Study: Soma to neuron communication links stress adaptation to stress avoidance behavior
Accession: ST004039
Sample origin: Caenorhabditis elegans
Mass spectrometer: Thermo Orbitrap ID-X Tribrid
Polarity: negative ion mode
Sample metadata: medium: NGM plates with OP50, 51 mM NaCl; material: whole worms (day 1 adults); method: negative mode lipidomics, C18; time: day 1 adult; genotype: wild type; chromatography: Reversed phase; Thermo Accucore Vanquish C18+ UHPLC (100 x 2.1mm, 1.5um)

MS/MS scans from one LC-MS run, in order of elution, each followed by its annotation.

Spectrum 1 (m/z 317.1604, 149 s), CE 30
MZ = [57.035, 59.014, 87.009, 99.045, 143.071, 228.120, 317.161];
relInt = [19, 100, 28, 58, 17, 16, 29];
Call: Ion formula C15H25O7-; adduct and structure open.
Fragment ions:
- 317.161 C15H25O7- (precursor)
- 143.071 C7H11O3- (C8H14O4 lost)
- 99.045 C5H7O2-
- 87.009 C3H3O3-
- 59.014 C2H3O2-
- 57.035 C3H5O-

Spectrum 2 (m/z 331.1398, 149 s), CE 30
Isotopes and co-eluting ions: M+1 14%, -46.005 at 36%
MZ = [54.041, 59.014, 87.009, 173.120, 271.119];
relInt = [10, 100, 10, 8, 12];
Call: Ion formula C15H23O8-; adduct and structure open.
Fragment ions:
- 271.119 C13H19O6- (C2H4O2 lost)
- 87.009 C3H3O3-
- 59.014 C2H3O2-

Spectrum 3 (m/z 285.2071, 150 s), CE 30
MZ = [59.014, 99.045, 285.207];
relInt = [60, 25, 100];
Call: Ion formula C16H29O4-; adduct and structure open.
Fragment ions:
- 285.207 C16H29O4- (precursor)
- 99.045 C5H7O2- (C11H22O2 lost)
- 59.014 C2H3O2-

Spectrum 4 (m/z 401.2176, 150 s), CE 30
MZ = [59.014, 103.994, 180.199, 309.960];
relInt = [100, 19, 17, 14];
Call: Ion formula C20H33O8-; adduct and structure open.
Fragment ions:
- 59.014 C2H3O2-

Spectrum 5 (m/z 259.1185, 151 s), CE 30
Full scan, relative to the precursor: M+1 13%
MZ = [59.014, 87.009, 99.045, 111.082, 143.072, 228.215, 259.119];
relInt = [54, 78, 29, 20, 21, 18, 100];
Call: Ion formula C12H19O6-; adduct and structure open.
Fragment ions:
- 259.119 C12H19O6- (precursor)
- 143.072 C7H11O3- (C5H8O3 lost)
- 111.082 C7H11O- (C5H8O5 lost)
- 99.045 C5H7O2- (C7H12O4 lost)
- 87.009 C3H3O3- (C9H16O3 lost)
- 59.014 C2H3O2-

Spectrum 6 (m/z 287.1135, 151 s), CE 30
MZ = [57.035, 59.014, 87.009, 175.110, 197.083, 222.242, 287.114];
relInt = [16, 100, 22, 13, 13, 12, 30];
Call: Ion formula C13H19O7-; adduct and structure open.
Fragment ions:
- 287.114 C13H19O7- (precursor)
- 87.009 C3H3O3-
- 59.014 C2H3O2-
- 57.035 C3H5O-

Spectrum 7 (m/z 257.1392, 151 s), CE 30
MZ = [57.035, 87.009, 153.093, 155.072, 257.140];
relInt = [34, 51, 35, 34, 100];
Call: Ion formula C13H21O5-; adduct and structure open.
Fragment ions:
- 257.140 C13H21O5- (precursor)
- 153.093 C9H13O2- (C4H8O3 lost)
- 87.009 C3H3O3- (C10H18O2 lost)
- 57.035 C3H5O-

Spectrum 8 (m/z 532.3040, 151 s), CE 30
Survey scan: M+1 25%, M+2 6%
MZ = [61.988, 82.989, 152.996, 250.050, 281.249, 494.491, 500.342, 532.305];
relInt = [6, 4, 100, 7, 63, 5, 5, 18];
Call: Ion formula probably C26H47NO8P-. Class: Glycerophospholipids.
Fragment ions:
- 532.305 C26H47NO8P- (precursor)
- 281.249 C18H33O2-
- 152.996 C3H6O5P-

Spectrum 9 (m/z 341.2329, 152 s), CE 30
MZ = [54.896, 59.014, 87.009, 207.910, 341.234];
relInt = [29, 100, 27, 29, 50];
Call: Ion formula C19H33O5-; adduct and structure open.
Fragment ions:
- 341.234 C19H33O5- (precursor)
- 87.009 C3H3O3-
- 59.014 C2H3O2-

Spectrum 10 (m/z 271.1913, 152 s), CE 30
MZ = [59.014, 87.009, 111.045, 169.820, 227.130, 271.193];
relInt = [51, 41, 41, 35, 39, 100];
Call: Ion formula C15H27O4-; adduct and structure open.
Fragment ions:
- 271.193 C15H27O4- (precursor)
- 111.045 C6H7O2- (C9H20O2 lost)
- 87.009 C3H3O3- (C12H24O lost)
- 59.014 C2H3O2-

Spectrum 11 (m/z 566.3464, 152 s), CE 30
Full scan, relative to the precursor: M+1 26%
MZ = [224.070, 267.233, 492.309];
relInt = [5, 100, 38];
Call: Ion formula C27H53NO9P-; adduct and structure open. Class: Glycerophospholipids.
Fragment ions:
- 492.309 C24H47NO7P- (C3H6O2 lost)
- 267.233 C17H31O2-
- 224.070 C7H15NO5P-

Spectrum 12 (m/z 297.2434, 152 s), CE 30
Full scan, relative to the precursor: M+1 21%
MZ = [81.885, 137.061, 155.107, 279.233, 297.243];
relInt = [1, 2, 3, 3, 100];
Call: Likely formula C18H34O3 ([M-H]-, ion C18H33O3-). Class: Fatty Acyls.
Fragment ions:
- 297.243 C18H33O3- (precursor)
- 279.233 C18H31O2- (H2O lost)
- 155.107 C9H15O2- (C9H18O lost)
- 137.061 C8H9O2- (C10H24O lost)
Structure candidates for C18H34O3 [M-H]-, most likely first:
- FA 18:1+1O, CCCCCCCCC1OC1CCCCCCCC(=O)O 0.26
- 12-Oxooctadecanoic acid, CCCCCCC(=O)CCCCCCCCCCC(=O)O 0.08
- something else 0.66

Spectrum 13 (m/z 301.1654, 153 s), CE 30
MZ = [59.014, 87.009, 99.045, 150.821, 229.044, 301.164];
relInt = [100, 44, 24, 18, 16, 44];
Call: Ion formula C15H25O6-; adduct and structure open.
Fragment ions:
- 301.164 C15H25O6- (precursor)
- 99.045 C5H7O2-
- 87.009 C3H3O3-
- 59.014 C2H3O2-

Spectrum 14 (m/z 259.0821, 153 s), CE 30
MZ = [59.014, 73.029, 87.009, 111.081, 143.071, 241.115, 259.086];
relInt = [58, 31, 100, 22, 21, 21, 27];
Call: Ion formula C11H15O7-; adduct and structure open.
Fragment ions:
- 143.071 C7H11O3- (C4H4O4 lost)
- 111.081 C7H11O- (C4H4O6 lost)
- 87.009 C3H3O3- (C8H12O4 lost)
- 73.029 C3H5O2- (C8H10O5 lost)
- 59.014 C2H3O2-

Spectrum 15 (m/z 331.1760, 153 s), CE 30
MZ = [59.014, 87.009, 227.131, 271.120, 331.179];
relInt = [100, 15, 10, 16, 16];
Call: Ion formula C16H27O7-; adduct and structure open.
Fragment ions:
- 331.179 C16H27O7- (precursor)
- 87.009 C3H3O3-
- 59.014 C2H3O2-

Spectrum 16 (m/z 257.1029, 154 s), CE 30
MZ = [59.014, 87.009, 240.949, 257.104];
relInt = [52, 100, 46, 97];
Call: Ion formula C12H17O6-; adduct and structure open.
Fragment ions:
- 257.104 C12H17O6- (precursor)
- 87.009 C3H3O3- (C9H14O3 lost)
- 59.014 C2H3O2- (C10H14O4 lost)
Structure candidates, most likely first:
- CC=CC1OC2C(C)OC(=O)C2CC1O as [M+HCOO]- 0.07
- 2-cyclohexyl-2-methyl-1,3-dioxolane-4,5-dicarboxylic acid, CC1(C2CCCCC2)OC(C(=O)O)C(C(=O)O)O1 as [M-H]- 0.05
- something else 0.88

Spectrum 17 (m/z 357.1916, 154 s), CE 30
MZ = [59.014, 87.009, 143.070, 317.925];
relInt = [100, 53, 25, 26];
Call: Ion formula C18H29O7-; adduct and structure open.
Fragment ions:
- 143.070 C7H11O3-
- 87.009 C3H3O3-
- 59.014 C2H3O2-

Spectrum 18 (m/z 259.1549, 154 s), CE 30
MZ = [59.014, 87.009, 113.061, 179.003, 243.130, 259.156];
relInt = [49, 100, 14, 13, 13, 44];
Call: Ion formula C13H23O5-; adduct and structure open.
Fragment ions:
- 259.156 C13H23O5- (precursor)
- 113.061 C6H9O2- (C7H14O3 lost)
- 87.009 C3H3O3- (C10H20O2 lost)
- 59.014 C2H3O2-

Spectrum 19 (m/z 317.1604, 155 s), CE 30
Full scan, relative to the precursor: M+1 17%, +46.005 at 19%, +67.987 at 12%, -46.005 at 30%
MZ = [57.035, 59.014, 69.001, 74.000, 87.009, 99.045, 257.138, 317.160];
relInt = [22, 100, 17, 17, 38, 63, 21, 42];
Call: Ion formula C15H25O7-; adduct and structure open.
Fragment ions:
- 317.160 C15H25O7- (precursor)
- 99.045 C5H7O2-
- 87.009 C3H3O3-
- 59.014 C2H3O2-
- 57.035 C3H5O-

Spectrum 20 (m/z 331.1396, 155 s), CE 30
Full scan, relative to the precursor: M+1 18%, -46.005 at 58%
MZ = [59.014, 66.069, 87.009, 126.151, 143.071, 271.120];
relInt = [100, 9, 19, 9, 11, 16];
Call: Ion formula C15H23O8-; adduct and structure open.
Fragment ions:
- 143.071 C7H11O3- (C8H12O5 lost)
- 87.009 C3H3O3-
- 59.014 C2H3O2-

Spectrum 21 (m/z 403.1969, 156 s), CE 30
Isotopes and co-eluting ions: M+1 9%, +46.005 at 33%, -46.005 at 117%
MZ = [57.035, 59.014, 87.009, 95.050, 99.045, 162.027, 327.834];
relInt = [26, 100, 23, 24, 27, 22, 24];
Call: Ion formula C19H31O9-; adduct and structure open.
Fragment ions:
- 99.045 C5H7O2-
- 95.050 C6H7O-
- 87.009 C3H3O3-
- 59.014 C2H3O2-
- 57.035 C3H5O-

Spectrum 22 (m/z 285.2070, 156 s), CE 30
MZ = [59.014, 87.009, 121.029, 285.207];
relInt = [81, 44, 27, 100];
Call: Ion formula C16H29O4-; adduct and structure open.
Fragment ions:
- 285.207 C16H29O4- (precursor)
- 121.029 C7H5O2- (C9H24O2 lost)
- 87.009 C3H3O3- (C13H26O lost)
- 59.014 C2H3O2-
